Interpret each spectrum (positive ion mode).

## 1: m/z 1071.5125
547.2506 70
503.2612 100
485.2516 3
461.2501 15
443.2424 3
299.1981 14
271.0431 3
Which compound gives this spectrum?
Unknown. It comes off at 12.0 min.

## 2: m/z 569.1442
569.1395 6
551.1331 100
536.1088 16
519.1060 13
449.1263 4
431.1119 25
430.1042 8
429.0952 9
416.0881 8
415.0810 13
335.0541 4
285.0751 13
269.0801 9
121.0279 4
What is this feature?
C32H25O10+; most likely C32H24O10 as [M+H]+. No structure assigned. Confidence 0.83. It comes off at 12.2 min.
Assigned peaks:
- 569.1395: C32H25O10+ (precursor)
- 551.1331: C32H23O9+
- 536.1088: C31H20O9+•
- 519.1060: C31H19O8+
- 431.1119: C25H19O7+
- 429.0952: C25H17O7+
- 415.0810: C24H15O7+
- 335.0541: C19H11O6+
- 285.0751: C16H13O5+
- 269.0801: C16H13O4+

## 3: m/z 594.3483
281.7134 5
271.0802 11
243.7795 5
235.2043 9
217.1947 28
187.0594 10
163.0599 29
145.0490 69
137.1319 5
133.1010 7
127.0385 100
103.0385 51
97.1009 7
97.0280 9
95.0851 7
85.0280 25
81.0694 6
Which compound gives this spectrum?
C28H52NO12+; most likely C28H48O12 as [M+NH4]+. No structure assigned. Confidence 0.94. It comes off at 12.3 min.
Assigned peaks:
- 271.0802: C12H15O7+
- 235.2043: C16H27O+
- 217.1947: C16H25+
- 187.0594: C8H11O5+
- 163.0599: C6H11O5+
- 145.0490: C6H9O4+
- 137.1319: C10H17+
- 133.1010: C10H13+
- 127.0385: C6H7O3+
- 103.0385: C4H7O3+
- 97.1009: C7H13+
- 97.0280: C5H5O2+
- 95.0851: C7H11+
- 85.0280: C4H5O2+
- 81.0694: C6H9+

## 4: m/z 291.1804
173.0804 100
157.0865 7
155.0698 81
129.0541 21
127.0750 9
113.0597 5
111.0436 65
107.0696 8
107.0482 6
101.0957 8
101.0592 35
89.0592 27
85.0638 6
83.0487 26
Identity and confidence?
C14H27O6+; most likely C14H26O6 as [M+H]+. No structure assigned. Confidence 0.95. It comes off at 12.5 min.
Candidates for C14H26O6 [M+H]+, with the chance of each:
- 6-[2-(2-butoxyethoxy)ethoxy]-6-oxohexanoic acid, CCCCOCCOCCOC(=O)CCCCC(=O)O (0.46)
- something else (0.54)
Assigned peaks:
- 173.0804: C8H13O4+
- 155.0698: C8H11O3+
- 129.0541: C6H9O3+
- 127.0750: C7H11O2+
- 113.0597: C6H9O2+
- 111.0436: C6H7O2+
- 107.0696: C4H11O3+
- 107.0482: C7H7O+
- 101.0957: C6H13O+
- 101.0592: C5H9O2+
- 89.0592: C4H9O2+
- 85.0638: C5H9O+
- 83.0487: C5H7O+

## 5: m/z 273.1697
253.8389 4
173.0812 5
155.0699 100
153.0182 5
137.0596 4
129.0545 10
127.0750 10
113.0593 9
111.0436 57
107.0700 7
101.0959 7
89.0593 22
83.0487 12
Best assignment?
Tentative composition C14H25O5+. Confidence 0.68. It comes off at 12.5 min.
Candidates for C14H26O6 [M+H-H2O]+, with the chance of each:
- 6-O-(2-butoxyethyl) 1-O-(2-hydroxyethyl) hexanedioate, CCCCOCCOC(=O)CCCCC(=O)OCCO (0.13)
- something else (0.87)
Assigned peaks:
- 173.0812: C8H13O4+
- 155.0699: C8H11O3+
- 129.0545: C6H9O3+
- 127.0750: C7H11O2+
- 113.0593: C6H9O2+
- 111.0436: C6H7O2+
- 107.0700: C4H11O3+
- 101.0959: C6H13O+
- 89.0593: C4H9O2+
- 83.0487: C5H7O+

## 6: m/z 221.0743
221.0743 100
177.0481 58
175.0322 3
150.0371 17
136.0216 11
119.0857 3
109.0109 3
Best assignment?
2-(4-Morpholinyl)benzothiazole, c1ccc2sc(N3CCOCC3)nc2c1; C11H12N2OS, [M+H]+. No standard was run. Class: Benzothiazoles. Confidence 0.92. It comes off at 12.6 min.
Candidates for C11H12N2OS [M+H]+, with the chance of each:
- 2-(4-Morpholinyl)benzothiazole, c1ccc2sc(N3CCOCC3)nc2c1 (0.92)
- something else (0.08)
Assigned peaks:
- 221.0743: C11H13N2OS+ (precursor)
- 177.0481: C9H9N2S+
- 175.0322: C9H7N2S+
- 150.0371: C8H8NS+
- 136.0216: C7H6NS+ from *c1nc2ccccc2s1
- 119.0857: C9H11+
- 109.0109: C6H5S+

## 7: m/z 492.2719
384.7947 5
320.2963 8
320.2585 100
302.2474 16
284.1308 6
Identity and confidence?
Unassigned. It comes off at 12.6 min.

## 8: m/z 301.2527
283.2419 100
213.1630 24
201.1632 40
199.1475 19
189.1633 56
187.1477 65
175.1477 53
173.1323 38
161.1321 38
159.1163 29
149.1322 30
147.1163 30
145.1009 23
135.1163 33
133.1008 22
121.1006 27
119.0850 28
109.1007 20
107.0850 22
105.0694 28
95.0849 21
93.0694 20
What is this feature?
Composition C21H33O+; not identified further. Class: Steroids and steroid derivatives. Confidence 1.00. It comes off at 12.6 min.
Assigned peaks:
- 283.2419: C21H31+
- 213.1630: C16H21+
- 201.1632: C15H21+
- 199.1475: C15H19+
- 189.1633: C14H21+
- 187.1477: C14H19+
- 175.1477: C13H19+
- 173.1323: C13H17+
- 161.1321: C12H17+
- 159.1163: C12H15+
- 149.1322: C11H17+
- 147.1163: C11H15+
- 145.1009: C11H13+
- 135.1163: C10H15+
- 133.1008: C10H13+
- 121.1006: C9H13+
- 119.0850: C9H11+
- 109.1007: C8H13+
- 107.0850: C8H11+
- 105.0694: C8H9+
- 95.0849: C7H11+
- 93.0694: C7H9+

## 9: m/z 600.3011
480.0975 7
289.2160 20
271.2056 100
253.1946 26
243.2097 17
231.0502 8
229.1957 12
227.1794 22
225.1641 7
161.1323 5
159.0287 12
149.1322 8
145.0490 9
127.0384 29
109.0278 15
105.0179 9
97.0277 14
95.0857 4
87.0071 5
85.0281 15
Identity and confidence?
C29H46NO12+; most likely C29H42O12 as [M+NH4]+. No structure assigned. Confidence 0.96. It comes off at 12.6 min.
Assigned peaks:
- 289.2160: C19H29O2+
- 271.2056: C19H27O+
- 253.1946: C19H25+
- 243.2097: C18H27+
- 227.1794: C17H23+
- 161.1323: C12H17+
- 159.0287: C6H7O5+
- 149.1322: C11H17+
- 145.0490: C6H9O4+
- 127.0384: C6H7O3+
- 109.0278: C6H5O2+
- 105.0179: C3H5O4+
- 97.0277: C5H5O2+
- 95.0857: C7H11+
- 87.0071: C3H3O3+
- 85.0281: C4H5O2+

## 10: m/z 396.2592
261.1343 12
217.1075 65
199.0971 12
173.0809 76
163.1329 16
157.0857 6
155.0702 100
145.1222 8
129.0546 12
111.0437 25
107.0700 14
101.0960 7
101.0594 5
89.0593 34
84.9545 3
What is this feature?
C18H38NO8+; most likely C18H34O8 as [M+NH4]+. No structure assigned. Confidence 0.99. It comes off at 12.6 min.
Candidates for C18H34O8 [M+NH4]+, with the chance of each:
- CCCCOCCOCCOC(=O)CCCCC(=O)OCCOCCO (in silico) (0.19)
- something else (0.81)
Assigned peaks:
- 173.0809: C8H13O4+
- 163.1329: C8H19O3+
- 157.0857: C8H13O3+
- 155.0702: C8H11O3+
- 145.1222: C8H17O2+
- 129.0546: C6H9O3+
- 111.0437: C6H7O2+
- 107.0700: C4H11O3+
- 101.0960: C6H13O+
- 101.0594: C5H9O2+
- 89.0593: C4H9O2+

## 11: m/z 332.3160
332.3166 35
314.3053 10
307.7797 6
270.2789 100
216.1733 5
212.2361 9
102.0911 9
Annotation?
C19H42NO3+; most likely C19H41NO3 as [M+H]+. No structure assigned. Confidence 0.82. It comes off at 12.9 min.
Candidates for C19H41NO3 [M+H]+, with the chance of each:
- CCCCCCCCCCCCCN(CCO)CCOCCO (in silico) (0.16)
- something else (0.84)
Assigned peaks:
- 332.3166: C19H42NO3+ (precursor)
- 270.2789: C17H36NO+
- 212.2361: C14H30N+
- 102.0911: C5H12NO+

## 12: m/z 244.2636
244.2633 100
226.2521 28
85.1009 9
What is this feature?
C15H34NO+; most likely C15H33NO as [M+H]+. No structure assigned. Confidence 0.95. It comes off at 13.0 min.
Candidates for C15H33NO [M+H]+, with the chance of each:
- 2-(tridecan-2-ylamino)ethanol, CCCCCCCCCCCC(C)NCCO (0.23)
- oxido(pentadecyl)azanium, CCCCCCCCCCCCCCC[NH2+][O-] (0.10)
- something else (0.67)
Assigned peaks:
- 244.2633: C15H34NO+ (precursor)
- 226.2521: C15H32N+
- 85.1009: C6H13+

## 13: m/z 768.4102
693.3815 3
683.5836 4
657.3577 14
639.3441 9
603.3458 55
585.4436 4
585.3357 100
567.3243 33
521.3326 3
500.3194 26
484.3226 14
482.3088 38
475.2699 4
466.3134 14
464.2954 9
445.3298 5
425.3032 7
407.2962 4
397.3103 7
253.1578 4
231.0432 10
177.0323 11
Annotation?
Unassigned. It comes off at 13.1 min.

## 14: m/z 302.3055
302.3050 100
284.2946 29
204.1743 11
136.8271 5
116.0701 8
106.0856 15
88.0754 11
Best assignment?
Composition C18H40NO2+; not identified further. Confidence 1.00. It comes off at 13.4 min.
Assigned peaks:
- 302.3050: C18H40NO2+ (precursor)
- 284.2946: C18H38NO+

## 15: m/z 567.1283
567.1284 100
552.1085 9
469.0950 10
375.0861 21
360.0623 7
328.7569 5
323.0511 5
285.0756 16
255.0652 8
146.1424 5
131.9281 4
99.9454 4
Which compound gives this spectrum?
No annotation. It comes off at 13.4 min.

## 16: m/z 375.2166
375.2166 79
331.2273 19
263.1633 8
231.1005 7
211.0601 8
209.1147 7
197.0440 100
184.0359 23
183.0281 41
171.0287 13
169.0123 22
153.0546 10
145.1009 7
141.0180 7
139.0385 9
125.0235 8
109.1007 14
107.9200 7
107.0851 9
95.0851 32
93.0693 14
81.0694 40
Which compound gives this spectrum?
Composition C22H31O5+; not identified further. Confidence 0.99. It comes off at 13.4 min.
Assigned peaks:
- 375.2166: C22H31O5+ (precursor)
- 263.1633: C16H23O3+
- 231.1005: C14H15O3+
- 211.0601: C10H11O5+
- 197.0440: C9H9O5+
- 184.0359: C8H8O5+•
- 183.0281: C8H7O5+
- 171.0287: C7H7O5+
- 169.0123: C7H5O5+
- 153.0546: C8H9O3+
- 145.1009: C11H13+
- 141.0180: C6H5O4+
- 139.0385: C7H7O3+
- 125.0235: C6H5O3+
- 109.1007: C8H13+
- 107.0851: C8H11+
- 95.0851: C7H11+
- 93.0693: C7H9+
- 81.0694: C6H9+

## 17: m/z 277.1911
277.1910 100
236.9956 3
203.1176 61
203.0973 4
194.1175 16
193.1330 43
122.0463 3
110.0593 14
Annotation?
C16H25N2O2+; most likely C16H24N2O2 as [M+H]+. No structure assigned. Confidence 0.98. It comes off at 13.5 min.
Candidates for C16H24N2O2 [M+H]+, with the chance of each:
- CC(C)(C)C(=O)Nc1cccc(NC(=O)C(C)(C)C)c1 (0.21)
- CC(C)(C)C(=O)Nc1ccc(NC(=O)C(C)(C)C)cc1 (0.09)
- something else (0.70)
Assigned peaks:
- 277.1910: C16H25N2O2+ (precursor)
- 203.1176: C12H15N2O+
- 194.1175: C11H16NO2+
- 193.1330: C11H17N2O+
- 110.0593: C6H8NO+

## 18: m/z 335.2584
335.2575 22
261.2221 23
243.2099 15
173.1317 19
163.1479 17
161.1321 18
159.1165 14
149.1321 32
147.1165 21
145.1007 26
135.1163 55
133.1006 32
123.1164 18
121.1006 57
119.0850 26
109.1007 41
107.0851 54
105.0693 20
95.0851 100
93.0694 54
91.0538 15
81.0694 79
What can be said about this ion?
Composition C21H35O3+; not identified further. Confidence 1.00. It comes off at 13.8 min.
Assigned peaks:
- 335.2575: C21H35O3+ (precursor)
- 243.2099: C18H27+
- 173.1317: C13H17+
- 163.1479: C12H19+
- 161.1321: C12H17+
- 159.1165: C12H15+
- 149.1321: C11H17+
- 147.1165: C11H15+
- 145.1007: C11H13+
- 135.1163: C10H15+
- 133.1006: C10H13+
- 123.1164: C9H15+
- 121.1006: C9H13+
- 119.0850: C9H11+
- 109.1007: C8H13+
- 107.0851: C8H11+
- 105.0693: C8H9+
- 95.0851: C7H11+
- 93.0694: C7H9+
- 91.0538: C7H7+
- 81.0694: C6H9+

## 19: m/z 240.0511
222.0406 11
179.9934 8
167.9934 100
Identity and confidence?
C11H14NOS2+; most likely C11H13NOS2 as [M+H]+. No structure assigned. Confidence 0.93. It comes off at 14.1 min.
Assigned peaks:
- 222.0406: C11H12NS2+
- 179.9934: C8H6NS2+
- 167.9934: C7H6NS2+

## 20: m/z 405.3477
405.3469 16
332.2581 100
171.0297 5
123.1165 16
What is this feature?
Composition C25H45N2O2+; not identified further. Confidence 0.96. It comes off at 14.2 min.
Candidates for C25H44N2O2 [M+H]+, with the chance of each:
- CCCCCCCCCC=CCC1CC(=O)N(C2CC(C)(C)NC(C)(C)C2)C1=O (0.28)
- CCCCCCCCC=CCCC1CC(=O)N(C2CC(C)(C)NC(C)(C)C2)C1=O (0.04)
- something else (0.68)
Assigned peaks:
- 405.3469: C25H45N2O2+ (precursor)
- 332.2581: C21H34NO2+
- 123.1165: C9H15+

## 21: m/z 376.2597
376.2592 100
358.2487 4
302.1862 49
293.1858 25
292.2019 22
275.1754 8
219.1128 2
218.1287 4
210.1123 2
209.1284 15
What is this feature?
Composition C21H34N3O3+; not identified further. Confidence 0.93. It comes off at 14.2 min.
Assigned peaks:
- 376.2592: C21H34N3O3+ (precursor)
- 358.2487: C21H32N3O2+
- 293.1858: C16H25N2O3+
- 292.2019: C16H26N3O2+
- 275.1754: C16H23N2O2+
- 219.1128: C12H15N2O2+
- 218.1287: C12H16N3O+
- 210.1123: C11H16NO3+
- 209.1284: C11H17N2O2+

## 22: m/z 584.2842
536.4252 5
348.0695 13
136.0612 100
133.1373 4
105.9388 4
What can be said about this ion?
No annotation. It comes off at 14.3 min.

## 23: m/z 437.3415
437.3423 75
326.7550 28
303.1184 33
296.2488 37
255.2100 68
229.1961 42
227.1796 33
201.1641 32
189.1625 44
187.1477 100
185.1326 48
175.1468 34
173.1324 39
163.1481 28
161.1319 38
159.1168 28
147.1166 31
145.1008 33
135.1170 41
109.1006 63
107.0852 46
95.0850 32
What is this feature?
Composition C30H45O2+; not identified further. Confidence 1.00. It comes off at 14.4 min.
Assigned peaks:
- 437.3423: C30H45O2+ (precursor)
- 296.2488: C22H32+•
- 255.2100: C19H27+
- 227.1796: C17H23+
- 201.1641: C15H21+
- 189.1625: C14H21+
- 187.1477: C14H19+
- 185.1326: C14H17+
- 175.1468: C13H19+
- 173.1324: C13H17+
- 163.1481: C12H19+
- 161.1319: C12H17+
- 159.1168: C12H15+
- 147.1166: C11H15+
- 145.1008: C11H13+
- 135.1170: C10H15+
- 109.1006: C8H13+
- 107.0852: C8H11+
- 95.0850: C7H11+

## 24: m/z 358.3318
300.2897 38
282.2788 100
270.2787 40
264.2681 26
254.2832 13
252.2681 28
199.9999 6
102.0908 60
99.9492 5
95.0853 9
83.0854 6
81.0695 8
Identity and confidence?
C21H44NO3+; most likely C21H43NO3 as [M+H]+. No structure assigned. Confidence 0.73. It comes off at 14.4 min.
Candidates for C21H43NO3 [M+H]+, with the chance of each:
- CCCCCCCCCCCCCCC1OC(C)(C)OC1C(N)CO (0.14)
- CCCCCCCCCCCCCCC(O)C1OC(C)(C)OCC1N (0.06)
- something else (0.80)
Assigned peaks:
- 300.2897: C18H38NO2+
- 282.2788: C18H36NO+
- 270.2787: C17H36NO+
- 264.2681: C18H34N+
- 254.2832: C17H36N+
- 252.2681: C17H34N+
- 102.0908: C5H12NO+
- 95.0853: C7H11+
- 83.0854: C6H11+
- 81.0695: C6H9+

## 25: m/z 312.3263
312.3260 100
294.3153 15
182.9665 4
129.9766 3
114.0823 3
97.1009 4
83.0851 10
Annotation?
Composition C20H42NO+; not identified further. Confidence 1.00. It comes off at 14.5 min.
Candidates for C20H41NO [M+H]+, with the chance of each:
- 2-[[(Z)-octadec-9-enyl]amino]ethanol, CCCCCCCCC=CCCCCCCCCNCCO (0.11)
- something else (0.89)
Assigned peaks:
- 312.3260: C20H42NO+ (precursor)
- 294.3153: C20H40N+
- 97.1009: C7H13+
- 83.0851: C6H11+

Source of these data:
Source: Sorghum bicolor
MS platform: Orbitrap Fusion
Strain: accession PI29
Material: root
Method: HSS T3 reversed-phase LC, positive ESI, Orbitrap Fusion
Dataset: Sorghum Root Metabolomics
Repository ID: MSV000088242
